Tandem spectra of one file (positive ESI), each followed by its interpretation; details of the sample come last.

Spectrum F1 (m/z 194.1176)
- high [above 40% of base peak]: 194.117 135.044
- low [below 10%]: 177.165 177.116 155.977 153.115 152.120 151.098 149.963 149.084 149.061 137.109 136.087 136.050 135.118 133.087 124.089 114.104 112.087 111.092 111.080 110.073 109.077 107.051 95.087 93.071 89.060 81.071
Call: Composition C11H16NO2+; not identified further. (p = 0.99). It comes off at 8.1 min.
Peaks:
- m/z 194.117 C11H16NO2+ precursor
- m/z 135.044 C8H7O2+
- m/z 95.087 C7H11+

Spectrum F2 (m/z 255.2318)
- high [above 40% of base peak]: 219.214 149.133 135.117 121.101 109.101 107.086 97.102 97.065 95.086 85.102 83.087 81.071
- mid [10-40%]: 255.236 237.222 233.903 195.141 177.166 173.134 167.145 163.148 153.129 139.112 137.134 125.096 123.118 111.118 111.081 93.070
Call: Composition C16H31O2+; not identified further. Likely class: Fatty Acyls. (p = 1.00). It comes off at 8.0 min.
Peaks:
- m/z 255.236 C16H31O2+ precursor
- m/z 237.222 C16H29O+
- m/z 139.112 C9H15O+
- m/z 135.117 C10H15+
- m/z 125.096 C8H13O+
- m/z 121.101 C9H13+
- m/z 111.081 C7H11O+
- m/z 109.101 C8H13+
- m/z 107.086 C8H11+
- m/z 97.102 C7H13+
- m/z 97.065 C6H9O+
- m/z 95.086 C7H11+
- m/z 93.070 C7H9+
- m/z 85.102 C6H13+
- m/z 83.087 C6H11+
- m/z 81.071 C6H9+

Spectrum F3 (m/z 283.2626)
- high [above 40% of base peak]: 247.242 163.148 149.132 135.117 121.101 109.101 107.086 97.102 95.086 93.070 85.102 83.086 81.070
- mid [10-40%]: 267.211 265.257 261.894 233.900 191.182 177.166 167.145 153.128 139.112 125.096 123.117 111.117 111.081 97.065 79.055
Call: Composition C18H35O2+; not identified further. (p = 1.00). It comes off at 8.1 min.
Peaks:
- m/z 153.128 C10H17O+
- m/z 149.132 C11H17+
- m/z 139.112 C9H15O+
- m/z 135.117 C10H15+
- m/z 125.096 C8H13O+
- m/z 123.117 C9H15+
- m/z 121.101 C9H13+
- m/z 111.117 C8H15+
- m/z 111.081 C7H11O+
- m/z 109.101 C8H13+
- m/z 107.086 C8H11+
- m/z 97.102 C7H13+
- m/z 97.065 C6H9O+
- m/z 95.086 C7H11+
- m/z 93.070 C7H9+
- m/z 85.102 C6H13+
- m/z 83.086 C6H11+
- m/z 81.070 C6H9+
- m/z 79.055 C6H7+

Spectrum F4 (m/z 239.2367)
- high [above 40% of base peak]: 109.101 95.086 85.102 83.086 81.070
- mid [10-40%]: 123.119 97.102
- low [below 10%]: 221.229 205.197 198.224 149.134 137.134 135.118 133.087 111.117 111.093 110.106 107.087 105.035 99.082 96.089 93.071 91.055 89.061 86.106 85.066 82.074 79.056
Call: Composition C16H31O+; not identified further. Likely class: Fatty Acyls. (p = 1.00). It comes off at 8.3 min.
Peaks:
- m/z 111.117 C8H15+
- m/z 109.101 C8H13+
- m/z 97.102 C7H13+
- m/z 95.086 C7H11+
- m/z 85.102 C6H13+
- m/z 83.086 C6H11+
- m/z 81.070 C6H9+

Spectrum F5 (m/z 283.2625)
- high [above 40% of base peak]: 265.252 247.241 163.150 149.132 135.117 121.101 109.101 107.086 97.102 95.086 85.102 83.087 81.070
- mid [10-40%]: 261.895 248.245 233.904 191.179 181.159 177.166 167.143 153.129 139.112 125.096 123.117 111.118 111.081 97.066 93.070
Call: Composition C18H35O2+; not identified further. (p = 1.00). It comes off at 8.0 min.
Peaks:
- m/z 149.132 C11H17+
- m/z 139.112 C9H15O+
- m/z 135.117 C10H15+
- m/z 125.096 C8H13O+
- m/z 123.117 C9H15+
- m/z 121.101 C9H13+
- m/z 111.118 C8H15+
- m/z 111.081 C7H11O+
- m/z 109.101 C8H13+
- m/z 107.086 C8H11+
- m/z 97.102 C7H13+
- m/z 97.066 C6H9O+
- m/z 95.086 C7H11+
- m/z 93.070 C7H9+
- m/z 85.102 C6H13+
- m/z 83.087 C6H11+
- m/z 81.070 C6H9+

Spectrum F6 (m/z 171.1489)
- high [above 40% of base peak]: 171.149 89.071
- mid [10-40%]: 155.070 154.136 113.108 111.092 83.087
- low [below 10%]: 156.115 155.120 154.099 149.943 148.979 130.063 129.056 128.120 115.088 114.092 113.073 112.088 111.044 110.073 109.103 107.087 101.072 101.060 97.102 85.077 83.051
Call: C9H19N2O+; most likely C9H18N2O as [M+H]+. No structure assigned. (p = 0.92). It comes off at 8.1 min.
Peaks:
- m/z 171.149 C9H19N2O+ precursor
- m/z 113.108 C6H13N2+
- m/z 111.092 C6H11N2+
- m/z 97.102 C7H13+
- m/z 89.071 C3H9N2O+
- m/z 83.051 C5H7O+

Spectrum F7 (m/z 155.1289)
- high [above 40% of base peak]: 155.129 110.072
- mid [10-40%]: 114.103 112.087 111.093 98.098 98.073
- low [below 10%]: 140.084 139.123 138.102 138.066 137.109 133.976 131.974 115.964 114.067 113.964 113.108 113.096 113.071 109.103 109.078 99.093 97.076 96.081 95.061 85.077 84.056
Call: Composition C7H15N4+; not identified further. (p = 0.99). It comes off at 8.4 min.
Peaks:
- m/z 155.129 C7H15N4+ precursor
- m/z 138.102 C7H12N3+
- m/z 114.103 C5H12N3+
- m/z 113.108 C6H13N2+
- m/z 112.087 C5H10N3+
- m/z 111.093 C6H11N2+
- m/z 110.072 C5H8N3+
- m/z 99.093 C5H11N2+
- m/z 98.098 C6H12N+
- m/z 98.073 C4H8N3+
- m/z 97.076 C5H9N2+
- m/z 96.081 C6H10N+
- m/z 95.061 C5H7N2+
- m/z 85.077 C4H9N2+
- m/z 84.056 C3H6N3+

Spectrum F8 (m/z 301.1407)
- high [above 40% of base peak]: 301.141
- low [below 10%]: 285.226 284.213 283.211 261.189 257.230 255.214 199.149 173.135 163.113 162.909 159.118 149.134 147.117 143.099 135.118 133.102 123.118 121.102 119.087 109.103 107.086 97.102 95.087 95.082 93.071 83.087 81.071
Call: C16H22NaO4+; most likely C16H22O4 as [M+Na]+. No structure assigned. Likely class: Benzene and substituted derivatives. Another ion of the same compound would help confirm this. (p = 0.93). It comes off at 8.0 min.
Peaks:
- m/z 301.141 C16H22NaO4+ precursor
- m/z 199.149 C15H19+
- m/z 163.113 C11H15O+
- m/z 159.118 C12H15+
- m/z 149.134 C11H17+
- m/z 147.117 C11H15+
- m/z 135.118 C10H15+
- m/z 133.102 C10H13+
- m/z 123.118 C9H15+
- m/z 121.102 C9H13+
- m/z 119.087 C9H11+
- m/z 109.103 C8H13+
- m/z 107.086 C8H11+
- m/z 97.102 C7H13+
- m/z 95.087 C7H11+
- m/z 93.071 C7H9+
- m/z 83.087 C6H11+
- m/z 81.071 C6H9+

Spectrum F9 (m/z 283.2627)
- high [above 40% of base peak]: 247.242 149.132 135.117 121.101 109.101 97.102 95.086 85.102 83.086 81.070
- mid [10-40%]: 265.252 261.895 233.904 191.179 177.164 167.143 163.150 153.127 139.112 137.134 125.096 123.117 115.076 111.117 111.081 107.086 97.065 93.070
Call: Composition C18H35O2+; not identified further. (p = 1.00). It comes off at 8.2 min.
Peaks:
- m/z 153.127 C10H17O+
- m/z 149.132 C11H17+
- m/z 139.112 C9H15O+
- m/z 135.117 C10H15+
- m/z 125.096 C8H13O+
- m/z 123.117 C9H15+
- m/z 121.101 C9H13+
- m/z 115.076 C6H11O2+
- m/z 111.117 C8H15+
- m/z 111.081 C7H11O+
- m/z 109.101 C8H13+
- m/z 107.086 C8H11+
- m/z 97.102 C7H13+
- m/z 97.065 C6H9O+
- m/z 95.086 C7H11+
- m/z 93.070 C7H9+
- m/z 85.102 C6H13+
- m/z 83.086 C6H11+
- m/z 81.070 C6H9+

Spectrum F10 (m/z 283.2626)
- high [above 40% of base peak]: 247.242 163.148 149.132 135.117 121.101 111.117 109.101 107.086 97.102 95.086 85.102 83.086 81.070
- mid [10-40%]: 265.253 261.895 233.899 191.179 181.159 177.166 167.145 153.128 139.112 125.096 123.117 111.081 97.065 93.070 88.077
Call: Composition C18H35O2+; not identified further. (p = 1.00). It comes off at 8.4 min.
Peaks:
- m/z 181.159 C12H21O+
- m/z 153.128 C10H17O+
- m/z 149.132 C11H17+
- m/z 139.112 C9H15O+
- m/z 135.117 C10H15+
- m/z 125.096 C8H13O+
- m/z 123.117 C9H15+
- m/z 121.101 C9H13+
- m/z 111.117 C8H15+
- m/z 111.081 C7H11O+
- m/z 109.101 C8H13+
- m/z 107.086 C8H11+
- m/z 97.102 C7H13+
- m/z 97.065 C6H9O+
- m/z 95.086 C7H11+
- m/z 93.070 C7H9+
- m/z 85.102 C6H13+
- m/z 83.086 C6H11+
- m/z 81.070 C6H9+

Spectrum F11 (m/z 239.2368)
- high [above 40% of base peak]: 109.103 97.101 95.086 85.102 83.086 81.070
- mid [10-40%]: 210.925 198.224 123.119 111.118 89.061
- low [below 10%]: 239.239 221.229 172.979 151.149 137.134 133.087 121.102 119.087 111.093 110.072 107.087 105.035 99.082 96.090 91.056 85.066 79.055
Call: Composition C16H31O+; not identified further. Likely class: Fatty Acyls. (p = 1.00). It comes off at 8.1 min.
Peaks:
- m/z 239.239 C16H31O+ precursor
- m/z 151.149 C11H19+
- m/z 137.134 C10H17+
- m/z 121.102 C9H13+
- m/z 111.118 C8H15+
- m/z 109.103 C8H13+
- m/z 107.087 C8H11+
- m/z 99.082 C6H11O+
- m/z 97.101 C7H13+
- m/z 95.086 C7H11+
- m/z 85.102 C6H13+
- m/z 85.066 C5H9O+
- m/z 83.086 C6H11+
- m/z 81.070 C6H9+
- m/z 79.055 C6H7+

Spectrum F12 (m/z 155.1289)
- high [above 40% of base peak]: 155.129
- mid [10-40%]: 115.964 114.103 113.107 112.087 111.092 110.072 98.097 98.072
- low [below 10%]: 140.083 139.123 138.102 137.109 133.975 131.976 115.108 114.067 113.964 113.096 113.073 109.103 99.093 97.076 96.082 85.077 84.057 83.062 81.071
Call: Composition C7H15N4+; not identified further. (p = 0.99). It comes off at 8.1 min.
Peaks:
- m/z 155.129 C7H15N4+ precursor
- m/z 138.102 C7H12N3+
- m/z 114.103 C5H12N3+
- m/z 113.107 C6H13N2+
- m/z 112.087 C5H10N3+
- m/z 111.092 C6H11N2+
- m/z 110.072 C5H8N3+
- m/z 99.093 C5H11N2+
- m/z 98.097 C6H12N+
- m/z 98.072 C4H8N3+
- m/z 97.076 C5H9N2+
- m/z 96.082 C6H10N+
- m/z 85.077 C4H9N2+
- m/z 84.057 C3H6N3+
- m/z 83.062 C4H7N2+

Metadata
Source given for the study: Homo sapiens
Mass spectrometer: Q Exactive
Study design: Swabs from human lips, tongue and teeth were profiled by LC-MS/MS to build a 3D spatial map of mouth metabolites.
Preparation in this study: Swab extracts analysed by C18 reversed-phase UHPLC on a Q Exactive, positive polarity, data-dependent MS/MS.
Method: C18 RP-UHPLC, Q Exactive, positive mode
Data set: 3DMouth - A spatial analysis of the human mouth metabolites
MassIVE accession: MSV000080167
